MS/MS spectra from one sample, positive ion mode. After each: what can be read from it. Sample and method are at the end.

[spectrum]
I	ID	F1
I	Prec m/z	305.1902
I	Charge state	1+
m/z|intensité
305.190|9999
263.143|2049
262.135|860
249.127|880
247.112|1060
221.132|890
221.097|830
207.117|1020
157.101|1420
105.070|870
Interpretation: Best ion formula, uncertain: C22H25O+. Collision energy 27.5.
Fragment ions: 305.190: precursor; 263.143: C19H19O+ (C3H6 lost); 262.135: C19H18O+•; 249.127: C18H17O+ (C4H8 lost); 247.112: C18H15O+ (C4H10 lost); 221.132: C17H17+ (C5H8O lost); 221.097: C16H13O+ (C6H12 lost); 207.117: C16H15+ (C6H10O lost); 157.101: C12H13+ (C10H12O lost); 105.070: C8H9+

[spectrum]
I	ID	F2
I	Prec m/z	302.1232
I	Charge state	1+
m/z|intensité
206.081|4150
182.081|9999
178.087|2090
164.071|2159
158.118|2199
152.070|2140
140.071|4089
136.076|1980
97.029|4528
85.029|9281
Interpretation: Ion C13H20NO7+, likely [M+H]+ of C13H19NO7; structure open. Collision energy 27.5.
Fragment ions: 206.081: C11H12NO3+ (C2H8O4 lost); 182.081: C9H12NO3+ (C4H8O4 lost); 178.087: C10H12NO2+ (C3H8O5 lost); 164.071: C9H10NO2+ (C4H10O5 lost); 158.118: C8H16NO2+ (C5H4O5 lost); 152.070: C8H10NO2+ (C5H10O5 lost); 140.071: C7H10NO2+ (C6H10O5 lost); 136.076: C8H10NO+ (C5H10O6 lost); 97.029: C5H5O2+; 85.029: C4H5O2+
Structure candidates for C13H19NO7 [M+H]+, most likely first: CCC1=C(C)C(=O)N(C2OC(CO)C(O)C(O)C2O)C1=O: 35%; other: 65%

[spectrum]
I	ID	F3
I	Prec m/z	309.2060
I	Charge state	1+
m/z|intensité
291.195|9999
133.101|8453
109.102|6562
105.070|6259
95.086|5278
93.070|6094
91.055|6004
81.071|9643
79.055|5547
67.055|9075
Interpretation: Composition C18H29O4+; not identified further. Collision energy 27.5.
Fragment ions: 291.195: C18H27O3+ (H2O lost); 133.101: C10H13+ (C8H16O4 lost); 109.102: C8H13+; 105.070: C8H9+; 95.086: C7H11+; 93.070: C7H9+; 91.055: C7H7+; 81.071: C6H9+; 79.055: C6H7+; 67.055: C5H7+

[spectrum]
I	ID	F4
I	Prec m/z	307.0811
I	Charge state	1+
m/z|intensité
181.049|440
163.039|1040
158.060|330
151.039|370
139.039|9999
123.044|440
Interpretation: Putatively Epigallocatechin (C15H14O7, [M+H]+): Oc1cc(O)c2c(c1)OC(c1cc(O)c(O)c(O)c1)C(O)C2. Class: Flavonoids. Collision energy 27.5.
Fragment ions: 181.049: C9H9O4+ (*C1Oc2cc(O)cc(O)c2CC1O); 163.039: C9H7O3+ (C6H8O4 lost); 151.039: C8H7O3+ (C7H8O4 lost); 139.039: C7H7O3+ (C8H8O4 lost); 123.044: C7H7O2+ (C8H8O5 lost)

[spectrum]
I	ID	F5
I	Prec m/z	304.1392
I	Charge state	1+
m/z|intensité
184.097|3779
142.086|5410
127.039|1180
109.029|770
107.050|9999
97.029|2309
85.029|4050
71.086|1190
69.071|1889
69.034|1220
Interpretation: Composition C13H22NO7+; not identified further. Collision energy 27.5.
Fragment ions: 184.097: C9H14NO3+ (C4H8O4 lost); 142.086: C7H12NO2+ (C6H10O5 lost); 127.039: C6H7O3+ (C7H15NO4 lost); 109.029: C6H5O2+ (C7H17NO5 lost); 107.050: C7H7O+ (C6H15NO6 lost); 97.029: C5H5O2+; 85.029: C4H5O2+; 71.086: C5H11+; 69.071: C5H9+; 69.034: C4H5O+

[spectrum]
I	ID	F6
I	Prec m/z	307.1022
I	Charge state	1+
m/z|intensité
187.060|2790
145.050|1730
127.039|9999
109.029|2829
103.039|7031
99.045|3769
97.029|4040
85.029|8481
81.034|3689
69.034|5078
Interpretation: Composition C12H19O9+; not identified further. Collision energy 27.5.
Fragment ions: 187.060: C8H11O5+ (C4H8O4 lost); 145.050: C6H9O4+ (C6H10O5 lost); 127.039: C6H7O3+ (C6H12O6 lost); 109.029: C6H5O2+ (C6H14O7 lost); 103.039: C4H7O3+; 99.045: C5H7O2+; 97.029: C5H5O2+; 85.029: C4H5O2+; 81.034: C5H5O+; 69.034: C4H5O+
Structure candidates, most likely first: CC(O)(CC(=O)O)CC(=O)OCC1OC(O)C(O)C(O)C1O as [M+H-H2O]+: 30%; OCC1=CC(O)C(O)C(OC2C(CO)OC(O)C(O)C2O)O1 as [M+H-H2O]+: 4%; CC(=O)OCC1OC(OC2COC(=O)C2)C(O)C(O)C1O as [M+H]+ (in silico): 4%; other: 62%

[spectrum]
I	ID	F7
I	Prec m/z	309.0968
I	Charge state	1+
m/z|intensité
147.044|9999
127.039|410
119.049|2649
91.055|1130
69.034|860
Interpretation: Composition C15H17O7+; not identified further. Likely class: Cinnamic acids and derivatives. Collision energy 27.5.
Fragment ions: 147.044: C9H7O2+ (C6H10O5 lost); 127.039: C6H7O3+ (C9H10O4 lost); 119.049: C8H7O+ (C7H10O6 lost); 91.055: C7H7+; 69.034: C4H5O+

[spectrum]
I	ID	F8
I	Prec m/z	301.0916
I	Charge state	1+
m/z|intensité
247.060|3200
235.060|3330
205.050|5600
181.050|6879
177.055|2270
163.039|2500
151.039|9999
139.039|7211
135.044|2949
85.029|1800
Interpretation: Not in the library, but it fragments like 2-(hydroxymethyl)-6-(3-hydroxy-5-methylphenoxy)oxane-3,4,5-triol (Cc1cc(O)cc(OC2OC(CO)C(O)C(O)C2O)c1) offset by +13.9793 = +O -H2. So [M+H]+ of C13H16O8. Treat the relationship as a lead only. Collision energy 27.5.
Fragment ions: 247.060: C13H11O5+ (3 H2O lost); 235.060: C12H11O5+ (CH6O3 lost); 205.050: C11H9O4+ (C2H8O4 lost); 181.050: C9H9O4+ (C4H8O4 lost); 177.055: C10H9O3+ (C3H8O5 lost); 163.039: C9H7O3+ (C4H10O5 lost); 151.039: C8H7O3+ (C5H10O5 lost); 139.039: C7H7O3+ (C6H10O5 lost); 135.044: C8H7O2+ (C5H10O6 lost); 85.029: C4H5O2+

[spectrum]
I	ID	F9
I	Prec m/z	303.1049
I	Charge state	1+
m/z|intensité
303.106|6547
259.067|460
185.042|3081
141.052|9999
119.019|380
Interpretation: Ion C11H20NaO8+, likely [M+Na]+ of C11H20O8; structure open. Collision energy 27.5.
Fragment ions: 303.106: precursor; 185.042: C6H10NaO5+ (C5H10O3 lost); 141.052: C5H10NaO3+ (C6H10O5 lost)

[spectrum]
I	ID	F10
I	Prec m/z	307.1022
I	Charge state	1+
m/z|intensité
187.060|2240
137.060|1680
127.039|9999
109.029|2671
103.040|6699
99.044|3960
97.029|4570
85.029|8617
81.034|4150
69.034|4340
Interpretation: Composition C12H19O9+; not identified further. Collision energy 27.5.
Fragment ions: 187.060: C8H11O5+ (C4H8O4 lost); 137.060: C8H9O2+ (C4H10O7 lost); 127.039: C6H7O3+ (C6H12O6 lost); 109.029: C6H5O2+ (C6H14O7 lost); 103.040: C4H7O3+; 99.044: C5H7O2+; 97.029: C5H5O2+; 85.029: C4H5O2+; 81.034: C5H5O+; 69.034: C4H5O+
Structure candidates, most likely first: CC(O)(CC(=O)O)CC(=O)OCC1OC(O)C(O)C(O)C1O as [M+H-H2O]+: 30%; OCC1=CC(O)C(O)C(OC2C(CO)OC(O)C(O)C2O)O1 as [M+H-H2O]+: 4%; CC(=O)OCC1OC(OC2COC(=O)C2)C(O)C(O)C1O as [M+H]+ (in silico): 4%; other: 62%

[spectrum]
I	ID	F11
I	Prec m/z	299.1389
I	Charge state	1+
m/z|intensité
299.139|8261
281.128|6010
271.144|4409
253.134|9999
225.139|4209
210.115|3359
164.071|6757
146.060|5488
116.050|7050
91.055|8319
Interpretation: Ion C17H19N2O3+, likely [M+H]+ of C17H18N2O3; structure open. Collision energy 27.5.
Fragment ions: 299.139: precursor; 281.128: C17H17N2O2+ (H2O lost); 271.144: C16H19N2O2+ (CO lost); 253.134: C16H17N2O+ (CH2O2 lost); 225.139: C15H17N2+ (C2H2O3 lost); 210.115: C14H14N2+•; 164.071: C9H10NO2+ (C8H9NO lost); 146.060: C9H8NO+ (C8H11NO2 lost); 116.050: C8H6N+ (C9H13NO3 lost); 91.055: C7H7+

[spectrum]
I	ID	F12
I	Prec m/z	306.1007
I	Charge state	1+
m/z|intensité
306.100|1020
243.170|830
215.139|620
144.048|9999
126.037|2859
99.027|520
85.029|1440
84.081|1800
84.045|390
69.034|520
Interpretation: Ion C12H20NO6S+, likely [M+H]+ of C12H19NO6S; structure open. Collision energy 27.5.
Fragment ions: 306.100: precursor; 144.048: C6H10NOS+ (C6H10O5 lost); 126.037: C6H8NS+ (C6H12O6 lost); 99.027: C5H7S+; 85.029: C4H5O2+; 84.081: C5H10N+; 69.034: C4H5O+
Structure candidates for C12H19NO6S [M+H]+, most likely first: Cc1ncsc1CCOC1OC(CO)C(O)C(O)C1O (in silico): 21%; Cc1csc(CCOC2OC(CO)C(O)C(O)C2O)n1: 3%; other: 76%

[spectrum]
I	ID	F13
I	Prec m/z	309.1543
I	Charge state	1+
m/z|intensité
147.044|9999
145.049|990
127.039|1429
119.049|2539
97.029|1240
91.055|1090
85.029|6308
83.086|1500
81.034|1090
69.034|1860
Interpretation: Ion C13H25O8+, likely [M+H]+ of C13H24O8; structure open. Likely class: Fatty Acyls. Collision energy 27.5.
Fragment ions: 147.044: C9H7O2+ (C4H18O6 lost); 145.049: C6H9O4+ (C7H16O4 lost); 127.039: C6H7O3+ (C7H18O5 lost); 119.049: C8H7O+ (C5H18O7 lost); 97.029: C5H5O2+; 91.055: C7H7+; 85.029: C4H5O2+; 83.086: C6H11+; 81.034: C5H5O+; 69.034: C4H5O+

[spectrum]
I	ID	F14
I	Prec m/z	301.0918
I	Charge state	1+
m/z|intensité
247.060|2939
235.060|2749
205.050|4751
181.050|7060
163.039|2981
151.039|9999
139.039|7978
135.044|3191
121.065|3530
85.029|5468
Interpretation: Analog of 2-(hydroxymethyl)-6-(3-hydroxy-5-methylphenoxy)oxane-3,4,5-triol (Cc1cc(O)cc(OC2OC(CO)C(O)C(O)C2O)c1); mass difference +13.9793, +O -H2. Formula C13H16O8, [M+H]+. The formula is firmer than the structure. Collision energy 27.5.
Fragment ions: 247.060: C13H11O5+ (3 H2O lost); 235.060: C12H11O5+ (CH6O3 lost); 205.050: C11H9O4+ (C2H8O4 lost); 181.050: C9H9O4+ (C4H8O4 lost); 163.039: C9H7O3+ (C4H10O5 lost); 151.039: C8H7O3+ (C5H10O5 lost); 139.039: C7H7O3+ (C6H10O5 lost); 135.044: C8H7O2+ (C5H10O6 lost); 121.065: C8H9O+ (C5H8O7 lost); 85.029: C4H5O2+

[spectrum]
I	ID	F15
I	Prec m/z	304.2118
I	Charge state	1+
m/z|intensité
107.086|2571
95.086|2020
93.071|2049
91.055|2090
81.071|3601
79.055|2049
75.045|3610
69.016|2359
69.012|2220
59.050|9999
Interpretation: Ion C15H30NO5+, likely [M+NH4]+ of C15H26O5; structure open. Collision energy 27.5.
Fragment ions: 107.086: C8H11+ (C7H19NO5 lost); 95.086: C7H11+; 93.071: C7H9+; 91.055: C7H7+; 81.071: C6H9+; 79.055: C6H7+; 75.045: C3H7O2+; 59.050: C3H7O+

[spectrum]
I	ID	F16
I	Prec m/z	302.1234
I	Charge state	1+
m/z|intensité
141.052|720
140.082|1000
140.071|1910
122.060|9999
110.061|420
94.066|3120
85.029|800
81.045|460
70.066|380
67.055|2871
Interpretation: Composition C13H20NO7+; not identified further. Collision energy 27.5.
Fragment ions: 140.071: C7H10NO2+ (C6H10O5 lost); 122.060: C7H8NO+ (C6H12O6 lost); 110.061: C6H8NO+ (C7H12O6 lost); 94.066: C6H8N+; 85.029: C4H5O2+; 67.055: C5H7+

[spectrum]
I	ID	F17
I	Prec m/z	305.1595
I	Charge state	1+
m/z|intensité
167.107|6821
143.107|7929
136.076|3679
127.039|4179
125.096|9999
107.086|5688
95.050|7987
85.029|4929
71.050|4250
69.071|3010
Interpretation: Composition C14H25O7+; not identified further. Collision energy 27.5.
Fragment ions: 167.107: C10H15O2+ (C4H10O5 lost); 143.107: C8H15O2+ (C6H10O5 lost); 127.039: C6H7O3+ (C8H18O4 lost); 125.096: C8H13O+ (C6H12O6 lost); 107.086: C8H11+ (C6H14O7 lost); 95.050: C6H7O+; 85.029: C4H5O2+; 71.050: C4H7O+; 69.071: C5H9+

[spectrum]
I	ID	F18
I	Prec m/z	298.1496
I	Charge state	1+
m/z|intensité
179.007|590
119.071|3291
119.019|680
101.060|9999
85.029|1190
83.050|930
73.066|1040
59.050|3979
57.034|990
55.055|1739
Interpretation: Ion C11H24NO8+, likely [M+NH4]+ of C11H20O8; structure open. Collision energy 27.5.
Fragment ions: 119.071: C5H11O3+ (C6H13NO5 lost); 101.060: C5H9O2+ (C6H15NO6 lost); 85.029: C4H5O2+; 83.050: C5H7O+; 73.066: C4H9O+; 59.050: C3H7O+; 57.034: C3H5O+; 55.055: C4H7+

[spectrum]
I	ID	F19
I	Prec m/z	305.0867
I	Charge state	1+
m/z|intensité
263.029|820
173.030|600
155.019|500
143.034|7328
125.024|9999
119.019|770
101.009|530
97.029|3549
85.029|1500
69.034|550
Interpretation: Ion C12H17O9+, likely [M+H]+ of C12H16O9; structure open. Collision energy 27.5.
Fragment ions: 173.030: C3H9O8+ (C9H8O lost); 155.019: C3H7O7+ (C9H10O2 lost); 143.034: C6H7O4+ (C6H10O5 lost); 125.024: C6H5O3+ (C6H12O6 lost); 97.029: C5H5O2+; 85.029: C4H5O2+; 69.034: C4H5O+

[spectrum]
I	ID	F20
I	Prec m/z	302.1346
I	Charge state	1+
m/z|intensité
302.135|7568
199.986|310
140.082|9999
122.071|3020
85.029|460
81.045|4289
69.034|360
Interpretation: Ion C12H20N3O6+, likely [M+H]+ of C12H19N3O6; structure open. Likely class: Organooxygen compounds. Collision energy 27.5.
Fragment ions: 302.135: precursor; 140.082: C6H10N3O+ (C6H10O5 lost); 122.071: C6H8N3+ (C6H12O6 lost); 85.029: C4H5O2+; 81.045: C4H5N2+
Structure candidates for C12H19N3O6 [M+H]+, most likely first: Cc1ncc(COC2OC(CO)C(O)C(O)C2O)c(N)n1 (in silico): 16%; other: 84%

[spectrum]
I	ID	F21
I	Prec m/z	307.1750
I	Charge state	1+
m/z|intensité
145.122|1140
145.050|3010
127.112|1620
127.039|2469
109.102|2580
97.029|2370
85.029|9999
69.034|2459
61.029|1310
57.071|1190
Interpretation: Ion C14H27O7+, likely [M+H]+ of C14H26O7; structure open. Collision energy 27.5.
Fragment ions: 145.122: C8H17O2+ (C6H10O5 lost); 145.050: C6H9O4+ (C8H18O3 lost); 127.112: C8H15O+ (C6H12O6 lost); 127.039: C6H7O3+ (C8H20O4 lost); 109.102: C8H13+ (C6H14O7 lost); 97.029: C5H5O2+; 85.029: C4H5O2+; 69.034: C4H5O+; 61.029: C2H5O2+; 57.071: C4H9+
Structure candidates for C14H26O7 [M+H]+, most likely first: CCCCCCCC(=O)OC1OC(CO)C(O)C(O)C1O (in silico): 19%; CCCCCCC(=O)COC1OC(CO)C(O)C(O)C1O: 3%; other: 78%

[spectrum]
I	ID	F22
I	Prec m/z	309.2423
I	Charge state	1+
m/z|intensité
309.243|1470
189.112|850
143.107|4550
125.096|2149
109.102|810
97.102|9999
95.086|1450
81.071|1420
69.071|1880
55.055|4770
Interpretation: Composition C19H33O3+; not identified further. Collision energy 27.5.
Fragment ions: 309.243: precursor; 143.107: C8H15O2+ (C11H18O lost); 125.096: C8H13O+ (C11H20O2 lost); 109.102: C8H13+; 97.102: C7H13+; 95.086: C7H11+; 81.071: C6H9+; 69.071: C5H9+; 55.055: C4H7+

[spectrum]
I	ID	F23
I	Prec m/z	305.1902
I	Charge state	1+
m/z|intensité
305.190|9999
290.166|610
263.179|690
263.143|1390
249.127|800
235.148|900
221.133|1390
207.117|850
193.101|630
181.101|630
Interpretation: Best ion formula, uncertain: C22H25O+. Collision energy 27.5.
Fragment ions: 305.190: precursor; 290.166: C21H22O+•; 263.179: C20H23+ (C2H2O lost); 263.143: C19H19O+ (C3H6 lost); 249.127: C18H17O+ (C4H8 lost); 235.148: C18H19+ (C4H6O lost); 221.133: C17H17+ (C5H8O lost); 207.117: C16H15+ (C6H10O lost); 193.101: C15H13+ (C7H12O lost); 181.101: C14H13+ (C8H12O lost)

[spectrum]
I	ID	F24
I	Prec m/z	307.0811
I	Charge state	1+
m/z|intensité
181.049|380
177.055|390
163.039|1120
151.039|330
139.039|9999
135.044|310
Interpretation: [M+H]+ of Epigallocatechin (C15H14O7); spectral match. Oc1cc(O)c2c(c1)OC(c1cc(O)c(O)c(O)c1)C(O)C2. Compound class: Phenylpropanoids and polyketides > Flavonoids. Collision energy 27.5.
Fragment ions: 181.049: C9H9O4+ (*C1Oc2cc(O)cc(O)c2CC1O); 177.055: C10H9O3+ (C5H6O4 lost); 163.039: C9H7O3+ (C6H8O4 lost); 151.039: C8H7O3+ (C7H8O4 lost); 139.039: C7H7O3+ (C8H8O4 lost); 135.044: C8H7O2+ (C7H8O5 lost)

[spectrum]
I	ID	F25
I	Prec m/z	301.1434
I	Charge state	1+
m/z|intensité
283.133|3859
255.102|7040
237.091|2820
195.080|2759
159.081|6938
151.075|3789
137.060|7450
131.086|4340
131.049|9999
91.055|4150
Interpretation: Composition C18H21O4+; not identified further. Collision energy 27.5.
Fragment ions: 283.133: C18H19O3+ (H2O lost); 255.102: C16H15O3+ (C2H6O lost); 237.091: C16H13O2+ (C2H8O2 lost); 195.080: C14H11O+ (C4H10O3 lost); 159.081: C11H11O+ (C7H10O3 lost); 151.075: C9H11O2+ (C9H10O2 lost); 137.060: C8H9O2+ (C10H12O2 lost); 131.086: C10H11+ (C8H10O4 lost); 131.049: C9H7O+ (C9H14O3 lost); 91.055: C7H7+

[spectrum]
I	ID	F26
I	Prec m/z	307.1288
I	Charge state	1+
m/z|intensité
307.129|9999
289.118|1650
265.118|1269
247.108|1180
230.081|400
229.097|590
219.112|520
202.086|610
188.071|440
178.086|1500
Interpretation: Composition C15H19N2O5+; not identified further. Collision energy 27.5.
Fragment ions: 307.129: precursor; 289.118: C15H17N2O4+ (H2O lost); 265.118: C13H17N2O4+ (C2H2O lost); 247.108: C13H15N2O3+ (C2H4O2 lost); 230.081: C13H12NO3+ (C2H7NO2 lost); 229.097: C13H13N2O2+ (C2H6O3 lost); 219.112: C12H15N2O2+ (C3H4O3 lost); 202.086: C12H12NO2+ (C3H7NO3 lost); 188.071: C11H10NO2+ (C4H9NO3 lost); 178.086: C10H12NO2+ (C5H7NO3 lost)

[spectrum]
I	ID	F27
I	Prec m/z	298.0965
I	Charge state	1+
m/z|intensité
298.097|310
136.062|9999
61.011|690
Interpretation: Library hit: 5'-methylthioadenosine; C11H15N5O3S; [M+H]+; CSCC1OC(n2cnc3c(N)ncnc32)C(O)C1O. Isomers are not excluded. (Nucleosides, nucleotides, and analogues > 5-deoxyribonucleosides). Collision energy 27.5.
Fragment ions: 298.097: precursor; 136.062: C5H6N5+ protonated adenine; 61.011: C2H5S+

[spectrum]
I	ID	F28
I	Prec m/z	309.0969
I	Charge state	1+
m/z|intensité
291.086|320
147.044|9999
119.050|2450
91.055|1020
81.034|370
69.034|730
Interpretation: Composition C15H17O7+; not identified further. Likely class: Cinnamic acids and derivatives. Collision energy 27.5.
Fragment ions: 147.044: C9H7O2+ (C6H10O5 lost); 119.050: C8H7O+ (C7H10O6 lost); 91.055: C7H7+; 69.034: C4H5O+

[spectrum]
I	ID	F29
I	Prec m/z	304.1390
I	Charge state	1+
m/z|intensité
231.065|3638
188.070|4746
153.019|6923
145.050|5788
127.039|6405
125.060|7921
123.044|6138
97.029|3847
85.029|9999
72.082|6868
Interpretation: Composition C13H22NO7+; not identified further. Collision energy 27.5.
Fragment ions: 188.070: C11H10NO2+ (C2H12O5 lost); 153.019: C7H5O4+ (C6H17NO3 lost); 145.050: C6H9O4+ (C7H13NO3 lost); 127.039: C6H7O3+ (C7H15NO4 lost); 125.060: C7H9O2+ (C6H13NO5 lost); 123.044: C7H7O2+ (C6H15NO5 lost); 97.029: C5H5O2+; 85.029: C4H5O2+

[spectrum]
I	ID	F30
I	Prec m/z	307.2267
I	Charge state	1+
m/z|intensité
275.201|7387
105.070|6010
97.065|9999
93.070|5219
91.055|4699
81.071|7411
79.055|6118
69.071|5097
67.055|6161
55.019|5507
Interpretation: Composition C19H31O3+; not identified further. Collision energy 27.5.
Fragment ions: 275.201: C18H27O2+ (CH4O lost); 105.070: C8H9+; 97.065: C6H9O+; 93.070: C7H9+; 91.055: C7H7+; 81.071: C6H9+; 79.055: C6H7+; 69.071: C5H9+; 67.055: C5H7+; 55.019: C3H3O+
Structure candidates for C19H30O3 [M+H]+, most likely first: CCC=CCC1C(=O)C=CC1CCCCCCCC(=O)OC: 10%; other: 90%

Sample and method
Species named by the depositors: Schisandra chinensis
MS platform: Q Exactive
Dataset: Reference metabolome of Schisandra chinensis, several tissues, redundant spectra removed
